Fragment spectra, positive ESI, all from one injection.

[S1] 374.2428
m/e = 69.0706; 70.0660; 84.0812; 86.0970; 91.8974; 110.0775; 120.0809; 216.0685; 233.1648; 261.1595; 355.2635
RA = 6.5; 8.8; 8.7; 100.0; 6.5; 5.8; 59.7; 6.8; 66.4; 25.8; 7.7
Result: Ion formula C21H32N3O3+; adduct and structure open. (p = 0.93). RT = 3.9 min.
Peaks:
  69.0706 C5H9+
  70.0660 C4H8N+
  84.0812 C5H10N+
  86.0970 C5H12N+
  120.0809 C8H10N+
  233.1648 C14H21N2O+
  261.1595 C15H21N2O2+

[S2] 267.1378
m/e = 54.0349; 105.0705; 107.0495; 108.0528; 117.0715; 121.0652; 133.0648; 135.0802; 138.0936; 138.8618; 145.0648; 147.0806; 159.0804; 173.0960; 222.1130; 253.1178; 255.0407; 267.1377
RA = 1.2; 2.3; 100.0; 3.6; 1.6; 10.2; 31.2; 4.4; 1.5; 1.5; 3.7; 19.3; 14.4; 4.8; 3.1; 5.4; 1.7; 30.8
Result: Ion formula C18H19O2+; adduct and structure open. (p = 1.00). RT = 3.7 min.
Peaks:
  107.0495 C7H7O+
  121.0652 C8H9O+
  133.0648 C9H9O+
  135.0802 C9H11O+
  147.0806 C10H11O+
  159.0804 C11H11O+
  173.0960 C12H13O+ loss of C6H6O
  267.1377 precursor

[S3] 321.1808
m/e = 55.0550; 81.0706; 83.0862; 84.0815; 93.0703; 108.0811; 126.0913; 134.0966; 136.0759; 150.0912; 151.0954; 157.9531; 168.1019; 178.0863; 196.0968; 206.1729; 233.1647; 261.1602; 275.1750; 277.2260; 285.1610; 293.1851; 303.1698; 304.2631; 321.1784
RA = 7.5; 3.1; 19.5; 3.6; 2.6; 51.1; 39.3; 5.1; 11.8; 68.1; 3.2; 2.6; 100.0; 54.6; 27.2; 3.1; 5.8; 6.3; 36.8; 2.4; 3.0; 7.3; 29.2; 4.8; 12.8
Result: Ion C17H25N2O4+, likely [M+H]+ of C17H24N2O4; structure open. (p = 0.92). RT = 3.7 min.
Peaks:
  55.0550 C4H7+
  83.0862 C6H11+
  108.0811 C7H10N+
  126.0913 C7H12NO+
  134.0966 C9H12N+
  136.0759 C8H10NO+
  150.0912 C9H12NO+
  168.1019 C9H14NO2+
  178.0863 C10H12NO2+
  196.0968 C10H14NO3+
  233.1647 C14H21N2O+ loss of C3H4O3
  261.1602 C15H21N2O2+ loss of C2H4O2
  275.1750 C16H23N2O2+ loss of CH2O2
  303.1698 C17H23N2O3+ loss of H2O
  321.1784 precursor

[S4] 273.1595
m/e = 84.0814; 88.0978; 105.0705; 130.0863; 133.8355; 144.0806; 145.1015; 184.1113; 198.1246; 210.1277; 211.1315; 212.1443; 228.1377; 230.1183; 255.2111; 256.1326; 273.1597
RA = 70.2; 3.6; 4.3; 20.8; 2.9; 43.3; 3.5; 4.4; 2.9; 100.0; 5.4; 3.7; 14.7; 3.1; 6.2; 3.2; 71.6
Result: Ion C16H21N2O2+, likely [M+H]+ of C16H20N2O2; structure open. Likely class: Carboxylic acids and derivatives. (p = 0.94). RT = 3.7 min.
Peaks:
  84.0814 C5H10N+
  105.0705 C8H9+
  130.0863 C6H12NO2+
  144.0806 C10H10N+
  210.1277 C15H16N+ loss of CH5NO2
  228.1377 C15H18NO+ loss of CH3NO
  273.1597 precursor

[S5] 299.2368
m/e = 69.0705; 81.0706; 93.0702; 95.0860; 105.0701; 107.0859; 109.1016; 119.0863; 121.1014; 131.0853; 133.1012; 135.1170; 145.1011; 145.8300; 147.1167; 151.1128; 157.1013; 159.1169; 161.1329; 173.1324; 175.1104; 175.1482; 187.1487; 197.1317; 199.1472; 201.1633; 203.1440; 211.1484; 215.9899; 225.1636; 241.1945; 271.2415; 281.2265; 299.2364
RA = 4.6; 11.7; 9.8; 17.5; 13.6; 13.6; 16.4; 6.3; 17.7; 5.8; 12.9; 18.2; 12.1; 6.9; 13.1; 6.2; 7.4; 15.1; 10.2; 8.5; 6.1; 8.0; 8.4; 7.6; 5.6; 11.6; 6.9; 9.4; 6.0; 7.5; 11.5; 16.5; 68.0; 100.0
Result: Ion formula C21H31O+; adduct and structure open. Likely class: Steroids and steroid derivatives. (p = 1.00). RT = 4.0 min.
Peaks:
  69.0705 C5H9+
  81.0706 C6H9+
  93.0702 C7H9+
  95.0860 C7H11+
  105.0701 C8H9+
  107.0859 C8H11+
  109.1016 C8H13+
  119.0863 C9H11+
  121.1014 C9H13+
  131.0853 C10H11+
  133.1012 C10H13+
  135.1170 C10H15+
  145.1011 C11H13+
  147.1167 C11H15+
  151.1128 C10H15O+
  157.1013 C12H13+
  159.1169 C12H15+
  161.1329 C12H17+
  173.1324 C13H17+
  175.1482 C13H19+
  187.1487 C14H19+
  201.1633 C15H21+ loss of C6H10O
  203.1440 C14H19O+ loss of C7H12
  211.1484 C16H19+ loss of C5H12O
  225.1636 C17H21+ loss of C4H10O
  241.1945 C18H25+ loss of C3H6O
  271.2415 C20H31+ loss of CO
  281.2265 C21H29+ loss of H2O
  299.2364 precursor

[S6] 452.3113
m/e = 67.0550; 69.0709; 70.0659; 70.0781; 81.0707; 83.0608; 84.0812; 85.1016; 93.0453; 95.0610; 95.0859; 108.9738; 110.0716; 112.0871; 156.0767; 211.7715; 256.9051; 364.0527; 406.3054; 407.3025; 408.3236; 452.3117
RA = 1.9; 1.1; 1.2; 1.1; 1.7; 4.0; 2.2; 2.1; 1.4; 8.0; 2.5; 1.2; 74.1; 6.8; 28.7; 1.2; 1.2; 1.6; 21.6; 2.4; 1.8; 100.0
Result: Ion C24H42N3O5+, likely [M+H]+ of C24H41N3O5; structure open. Likely class: Carboxylic acids and derivatives. (p = 0.92). RT = 4.0 min.
Ranked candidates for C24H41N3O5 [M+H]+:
  O=C(O)CCCCCCCCCCCCCCCCC(=O)NC(Cc1cnc[nH]1)C(=O)O (in silico) (9%)
  O=C(CCCCCCCC1OC1CCCCCCCCO)NC(Cc1cnc[nH]1)C(=O)O (in silico) (5%)
  other (86%)
Peaks:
  83.0608 C4H7N2+
  95.0610 C5H7N2+
  110.0716 C5H8N3+
  112.0871 C5H10N3+
  156.0767 C6H10N3O2+
  406.3054 C23H40N3O3+ loss of CH2O2
  452.3117 precursor

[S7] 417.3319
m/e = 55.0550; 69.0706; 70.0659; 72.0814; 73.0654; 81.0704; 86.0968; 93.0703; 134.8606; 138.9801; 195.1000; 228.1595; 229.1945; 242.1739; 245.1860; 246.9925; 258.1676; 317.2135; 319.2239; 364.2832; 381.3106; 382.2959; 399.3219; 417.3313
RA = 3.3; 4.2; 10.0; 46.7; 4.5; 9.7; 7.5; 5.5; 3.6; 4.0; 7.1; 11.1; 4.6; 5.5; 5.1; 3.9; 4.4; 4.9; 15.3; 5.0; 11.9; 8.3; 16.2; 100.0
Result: Ion formula C22H45N2O5+; adduct and structure open. (p = 0.99). RT = 3.8 min.
Peaks:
  55.0550 C4H7+
  69.0706 C5H9+
  70.0659 C4H8N+
  72.0814 C4H10N+
  73.0654 C4H9O+
  81.0704 C6H9+
  86.0968 C5H12N+
  93.0703 C7H9+
  228.1595 C12H22NO3+
  229.1945 C17H25+
  245.1860 C12H25N2O3+
  319.2239 C15H31N2O5+ loss of C7H14
  381.3106 C22H41N2O3+ loss of 2 H2O
  382.2959 C22H40NO4+ loss of H2O + NH3
  399.3219 C22H43N2O4+ loss of H2O
  417.3313 precursor

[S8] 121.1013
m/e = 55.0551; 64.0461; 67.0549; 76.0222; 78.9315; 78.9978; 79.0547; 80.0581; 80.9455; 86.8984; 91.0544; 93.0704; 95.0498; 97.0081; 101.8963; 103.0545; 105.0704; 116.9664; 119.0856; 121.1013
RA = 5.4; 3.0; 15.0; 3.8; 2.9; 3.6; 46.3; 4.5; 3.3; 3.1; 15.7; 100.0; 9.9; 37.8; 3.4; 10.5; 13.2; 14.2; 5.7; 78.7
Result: Ion formula C9H13+; adduct and structure open. May be an in-source fragment. (p = 1.00). RT = 3.7 min.
Peaks:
  55.0551 C4H7+ loss of C5H6
  67.0549 C5H7+ loss of C4H6
  79.0547 C6H7+ loss of C3H6
  91.0544 C7H7+ loss of C2H6
  93.0704 C7H9+ loss of C2H4
  105.0704 C8H9+ loss of CH4
  121.1013 precursor

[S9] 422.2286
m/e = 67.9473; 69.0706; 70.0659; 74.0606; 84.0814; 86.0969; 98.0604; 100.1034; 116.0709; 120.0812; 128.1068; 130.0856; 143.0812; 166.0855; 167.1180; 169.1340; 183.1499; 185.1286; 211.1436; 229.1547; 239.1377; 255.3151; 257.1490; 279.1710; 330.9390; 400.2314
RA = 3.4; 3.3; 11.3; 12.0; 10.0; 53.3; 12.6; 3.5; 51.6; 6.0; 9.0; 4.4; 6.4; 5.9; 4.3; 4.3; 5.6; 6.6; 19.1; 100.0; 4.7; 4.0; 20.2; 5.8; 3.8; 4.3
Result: Ion C21H32N3O6+, likely [M+H]+ of C21H31N3O6; structure open. Likely class: Carboxylic acids and derivatives. (p = 0.95). RT = 3.6 min.
Peaks:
  70.0659 C4H8N+
  74.0606 C3H8NO+
  84.0814 C5H10N+
  86.0969 C5H12N+
  98.0604 C5H8NO+
  116.0709 C5H10NO2+
  120.0812 C8H10N+
  128.1068 C7H14NO+
  130.0856 C6H12NO2+
  143.0812 C6H11N2O2+
  167.1180 C9H15N2O+
  169.1340 C9H17N2O+
  183.1499 C10H19N2O+
  185.1286 C9H17N2O2+
  211.1436 C11H19N2O2+
  229.1547 C11H21N2O3+
  257.1490 C12H21N2O4+
  279.1710 C15H23N2O3+

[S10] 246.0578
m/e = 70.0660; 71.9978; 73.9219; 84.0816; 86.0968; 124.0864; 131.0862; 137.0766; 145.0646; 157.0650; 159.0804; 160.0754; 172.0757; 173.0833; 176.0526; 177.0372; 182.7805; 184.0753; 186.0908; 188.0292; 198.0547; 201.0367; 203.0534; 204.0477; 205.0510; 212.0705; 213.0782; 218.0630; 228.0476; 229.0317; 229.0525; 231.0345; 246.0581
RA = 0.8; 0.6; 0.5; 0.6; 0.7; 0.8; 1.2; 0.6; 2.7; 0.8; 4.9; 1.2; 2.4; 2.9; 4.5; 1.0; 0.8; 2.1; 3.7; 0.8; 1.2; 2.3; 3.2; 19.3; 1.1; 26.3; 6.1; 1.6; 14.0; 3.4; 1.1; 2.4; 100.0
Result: Ion C13H12NO2S+, likely [M+H]+ of C13H11NO2S; structure open. (p = 1.00). RT = 3.9 min.
Peaks:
  131.0862 C10H11+
  145.0646 C10H9O+
  159.0804 C11H11O+ loss of C2HNOS
  160.0754 C10H10NO+ loss of C3H2OS
  172.0757 C11H10NO+ loss of C2H2OS
  173.0833 C11H11NO+•
  176.0526 C10H10NS+ loss of C3H2O2
  184.0753 C12H10NO+ loss of CH2OS
  186.0908 C12H12NO+ loss of COS
  198.0547 C12H8NO2+ loss of CH4S
  201.0367 C12H9OS+ loss of CH3NO
  203.0534 C12H11OS+ loss of HNCO
  204.0477 C11H10NOS+ loss of C2H2O
  212.0705 C13H10NO2+ loss of H2S
  213.0782 C13H11NO2+•
  218.0630 C12H12NOS+ loss of CO
  228.0476 C13H10NOS+ loss of H2O
  229.0317 C13H9O2S+ loss of NH3
  246.0581 precursor

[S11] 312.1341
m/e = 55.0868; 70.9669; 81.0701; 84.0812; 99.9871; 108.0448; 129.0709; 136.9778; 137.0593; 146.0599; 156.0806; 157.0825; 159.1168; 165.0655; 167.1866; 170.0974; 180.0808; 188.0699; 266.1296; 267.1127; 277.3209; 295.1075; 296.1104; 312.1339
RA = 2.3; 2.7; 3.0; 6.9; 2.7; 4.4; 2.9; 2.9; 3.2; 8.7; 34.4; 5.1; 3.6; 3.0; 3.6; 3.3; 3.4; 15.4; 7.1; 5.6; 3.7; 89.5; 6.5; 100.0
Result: Ion C17H18N3O3+, likely [M+H]+ of C17H17N3O3; structure open. (p = 0.81). RT = 3.8 min.
Peaks:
  84.0812 C5H10N+
  108.0448 C6H6NO+
  146.0599 C9H8NO+
  156.0806 C11H10N+
  159.1168 C12H15+
  266.1296 C16H16N3O+ loss of CH2O2
  267.1127 C16H15N2O2+ loss of CH3NO
  295.1075 C17H15N2O3+ loss of NH3
  312.1339 precursor

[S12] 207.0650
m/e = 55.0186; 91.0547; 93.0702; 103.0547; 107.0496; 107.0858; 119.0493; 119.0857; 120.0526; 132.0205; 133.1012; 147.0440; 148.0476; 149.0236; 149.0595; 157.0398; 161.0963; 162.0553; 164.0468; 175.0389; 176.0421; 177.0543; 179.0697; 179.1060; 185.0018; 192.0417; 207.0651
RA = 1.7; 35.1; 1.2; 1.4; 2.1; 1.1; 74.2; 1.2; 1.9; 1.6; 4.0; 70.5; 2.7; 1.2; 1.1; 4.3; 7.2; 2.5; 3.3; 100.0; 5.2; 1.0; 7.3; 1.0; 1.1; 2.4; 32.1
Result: Level 2: Sinapic acid | C11H12O5 | [M+H-H2O]+ | COc1cc(C=CC(=O)O)cc(OC)c1O. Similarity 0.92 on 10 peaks. RT = 3.9 min.
Peaks:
  91.0547 C7H7+ benzyl/tropylium
  103.0547 C8H7+
  119.0493 C8H7O+ loss of C3H4O3
  147.0440 C9H7O2+ coumaroyl acylium
  149.0236 C8H5O3+ loss of C3H6O
  175.0389 C10H7O3+ loss of CH4O
  179.0697 C10H11O3+ loss of CO
  207.0651 precursor

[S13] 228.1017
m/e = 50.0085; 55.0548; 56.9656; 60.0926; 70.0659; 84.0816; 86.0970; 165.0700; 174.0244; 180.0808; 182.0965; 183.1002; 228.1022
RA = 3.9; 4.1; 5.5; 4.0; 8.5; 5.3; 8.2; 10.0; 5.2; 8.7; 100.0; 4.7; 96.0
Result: Ion formula C14H14NO2+; adduct and structure open. (p = 1.00). RT = 3.7 min.
Peaks:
  55.0548 C4H7+
  70.0659 C4H8N+
  165.0700 C13H9+ loss of CH5NO2
  180.0808 C13H10N+ loss of CH4O2
  182.0965 C13H12N+ loss of CH2O2
  228.1022 precursor

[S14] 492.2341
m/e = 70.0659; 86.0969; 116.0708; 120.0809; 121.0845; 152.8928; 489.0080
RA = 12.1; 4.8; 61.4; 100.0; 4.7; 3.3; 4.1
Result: Ion C24H34N3O8+, likely [M+H]+ of C24H33N3O8; structure open. Likely class: Carboxylic acids and derivatives. (p = 0.99). RT = 3.8 min.
Peaks:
  70.0659 C4H8N+
  86.0969 C5H12N+
  116.0708 C5H10NO2+
  120.0809 C8H10N+

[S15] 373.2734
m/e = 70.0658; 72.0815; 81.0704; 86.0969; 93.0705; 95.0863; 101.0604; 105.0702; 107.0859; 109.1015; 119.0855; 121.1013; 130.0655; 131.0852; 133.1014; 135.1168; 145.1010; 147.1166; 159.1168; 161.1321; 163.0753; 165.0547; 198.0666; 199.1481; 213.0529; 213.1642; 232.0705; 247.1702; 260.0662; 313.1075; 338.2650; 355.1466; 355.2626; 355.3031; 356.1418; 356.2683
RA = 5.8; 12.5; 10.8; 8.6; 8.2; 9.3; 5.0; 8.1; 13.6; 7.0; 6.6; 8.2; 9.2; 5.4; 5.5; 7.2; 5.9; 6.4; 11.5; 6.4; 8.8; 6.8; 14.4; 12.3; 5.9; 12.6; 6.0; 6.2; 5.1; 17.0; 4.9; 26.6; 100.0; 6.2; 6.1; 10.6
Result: Ion formula C24H37O3+; adduct and structure open. Likely class: Steroids and steroid derivatives. (p = 0.99). RT = 3.8 min.
Peaks:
  81.0704 C6H9+
  93.0705 C7H9+
  95.0863 C7H11+
  101.0604 C5H9O2+
  105.0702 C8H9+
  107.0859 C8H11+
  109.1015 C8H13+
  119.0855 C9H11+
  121.1013 C9H13+
  131.0852 C10H11+
  133.1014 C10H13+
  135.1168 C10H15+
  145.1010 C11H13+
  147.1166 C11H15+
  159.1168 C12H15+
  161.1321 C12H17+
  163.0753 C10H11O2+
  165.0547 C9H9O3+
  199.1481 C15H19+
  213.1642 C16H21+
  247.1702 C16H23O2+
  355.2626 C24H35O2+ loss of H2O

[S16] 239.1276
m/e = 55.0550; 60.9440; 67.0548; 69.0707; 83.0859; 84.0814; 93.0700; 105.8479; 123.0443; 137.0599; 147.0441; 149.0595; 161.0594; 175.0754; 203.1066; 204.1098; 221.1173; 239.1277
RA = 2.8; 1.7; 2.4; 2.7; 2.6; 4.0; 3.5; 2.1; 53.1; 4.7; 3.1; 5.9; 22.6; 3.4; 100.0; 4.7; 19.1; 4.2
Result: Ion C13H19O4+, likely [M+H]+ of C13H18O4; structure open. (p = 0.94). RT = 3.7 min.
Ranked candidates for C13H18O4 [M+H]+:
  7-(3,5-dihydroxyphenyl)heptanoic acid, O=C(O)CCCCCCc1cc(O)cc(O)c1 (in silico) (19%)
  other (81%)
Peaks:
  123.0443 C7H7O2+
  137.0599 C8H9O2+
  149.0595 C9H9O2+ loss of C4H10O2
  161.0594 C10H9O2+ loss of C3H10O2
  203.1066 C13H15O2+ loss of 2 H2O
  221.1173 C13H17O3+ loss of H2O
  239.1277 precursor

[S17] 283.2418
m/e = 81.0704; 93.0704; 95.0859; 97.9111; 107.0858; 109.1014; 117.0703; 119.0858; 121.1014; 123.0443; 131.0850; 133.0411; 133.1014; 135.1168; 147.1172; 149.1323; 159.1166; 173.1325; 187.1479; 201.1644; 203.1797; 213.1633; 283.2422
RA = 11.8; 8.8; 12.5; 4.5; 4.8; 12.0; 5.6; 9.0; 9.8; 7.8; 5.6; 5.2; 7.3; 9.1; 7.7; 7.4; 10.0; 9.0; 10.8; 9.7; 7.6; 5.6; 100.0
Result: Ion formula C21H31+; adduct and structure open. (p = 0.99). RT = 3.9 min.
Ranked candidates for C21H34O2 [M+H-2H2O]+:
  C=CC1CCC2C3C(O)CC4CC(O)CCC4(C)C3CCC12C (13%)
  C=CC1CCC2C3CCC4CC(O)CCC4(C)C3CC(O)C12C (7%)
  other (80%)
Peaks:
  81.0704 C6H9+
  93.0704 C7H9+
  95.0859 C7H11+
  107.0858 C8H11+
  109.1014 C8H13+
  117.0703 C9H9+
  119.0858 C9H11+
  121.1014 C9H13+
  131.0850 C10H11+
  133.1014 C10H13+
  135.1168 C10H15+
  147.1172 C11H15+
  149.1323 C11H17+
  159.1166 C12H15+
  173.1325 C13H17+
  187.1479 C14H19+ loss of C7H12
  201.1644 C15H21+ loss of C6H10
  203.1797 C15H23+ loss of C6H8
  213.1633 C16H21+ loss of C5H10
  283.2422 precursor

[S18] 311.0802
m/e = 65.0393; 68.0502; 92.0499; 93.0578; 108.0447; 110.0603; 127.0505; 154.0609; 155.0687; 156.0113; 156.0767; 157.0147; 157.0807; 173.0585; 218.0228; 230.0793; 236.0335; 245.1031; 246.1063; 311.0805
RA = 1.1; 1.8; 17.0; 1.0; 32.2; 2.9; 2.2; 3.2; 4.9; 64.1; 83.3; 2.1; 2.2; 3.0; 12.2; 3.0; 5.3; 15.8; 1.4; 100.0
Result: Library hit: Sulfadimethoxine; C12H14N4O4S; [M+H]+; COc1cc(NS(=O)(=O)c2ccc(N)cc2)nc(OC)n1. Could also be Sulfadoxine (COc1ncnc(NS(=O)(=O)c2ccc(N)cc2)c1OC). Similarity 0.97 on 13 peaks. RT = 3.6 min.
Peaks:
  65.0393 C5H5+
  92.0499 C6H6N+
  108.0447 C6H6NO+
  110.0603 C6H8NO+
  127.0505 C5H7N2O2+
  154.0609 C6H8N3O2+
  156.0113 C6H6NO2S+
  156.0767 C6H10N3O2+
  218.0228 C6H8N3O4S+ loss of C6H7N
  245.1031 C12H13N4O2+ loss of H2O2S
  311.0805 precursor

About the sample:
Species: Rattus norvegicus
MS platform: Q Exactive
Preparation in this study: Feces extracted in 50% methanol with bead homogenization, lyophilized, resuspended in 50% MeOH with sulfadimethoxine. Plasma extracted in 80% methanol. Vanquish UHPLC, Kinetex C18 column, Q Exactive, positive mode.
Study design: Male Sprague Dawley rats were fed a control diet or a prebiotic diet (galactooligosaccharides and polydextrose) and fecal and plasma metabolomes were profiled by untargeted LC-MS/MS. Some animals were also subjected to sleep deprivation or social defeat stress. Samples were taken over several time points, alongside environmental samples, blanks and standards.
This injection: treatment: prebiotic diet (GOS and polydextrose); material: feces; extract: methanol-water methanol-water (1:1); strain: Sprague Dawley; latitude and longitude as deposited: 42.06 N, 87.67 W; time: time point 1; method: C18 reverse phase, positive mode, Q Exactive
Data set: ONR Primary - Stool and Plasma
Tags: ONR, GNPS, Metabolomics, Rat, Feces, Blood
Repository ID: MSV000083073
